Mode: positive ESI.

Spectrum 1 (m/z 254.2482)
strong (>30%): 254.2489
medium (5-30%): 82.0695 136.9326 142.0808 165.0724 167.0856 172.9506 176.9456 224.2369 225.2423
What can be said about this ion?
Unassigned. Eluted at 4.2 min.

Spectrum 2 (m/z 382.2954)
strong (>30%): 382.2971 [precursor]
medium (5-30%): 85.0284 [C4H5O2+] 109.0997
weak (<5%): 81.0682 123.1166 [C9H15+] 135.1179 [C10H15+] 203.1800 [C15H23+] 241.1448 [C13H21O4+] 255.1620 267.1587 [C15H23O4+]
Which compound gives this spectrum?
The ion is C22H40NO4+. (p = 0.99). Eluted at 4.1 min.

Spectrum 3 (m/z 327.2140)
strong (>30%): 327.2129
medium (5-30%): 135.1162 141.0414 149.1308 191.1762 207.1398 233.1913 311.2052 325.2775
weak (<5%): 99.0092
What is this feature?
Not annotated. Eluted at 4.2 min.

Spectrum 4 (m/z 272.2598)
strong (>30%): 254.2486 [C16H32NO+ loss of H2O]
medium (5-30%): 95.0846 [C7H11+] 97.1006 [C7H13+] 183.1744 [C12H23O+ loss of C4H11NO] 224.2402 236.2369 [C16H30N+ loss of 2 H2O] 255.2514 272.2558 [precursor]
weak (<5%): 85.1028 86.0595 [C4H8NO+]
What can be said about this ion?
Ion C16H34NO2+, likely [M+H]+ of C16H33NO2; structure open. (p = 0.91). Eluted at 4.2 min.

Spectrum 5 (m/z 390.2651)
strong (>30%): 85.0283 [C4H5O2+] 390.2656 [precursor]
medium (5-30%): 81.0689 [C6H9+] 86.0323 117.0713 119.0868 [C9H11+] 183.0639 [C9H11O4+] 331.1926 [C20H27O4+ loss of C3H9N] 332.1927 388.3049
What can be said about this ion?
The ion is C23H36NO4+. (p = 1.00). Eluted at 4.2 min.

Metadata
Source: Homo sapiens
Instrument: maXis
Material: feces (swab extract)
Extract: 90% ethanol
Method: RP C18 LC-MS/MS positive, maXis qTOF
Project: AMG 500 antibiotics 09222016
MassIVE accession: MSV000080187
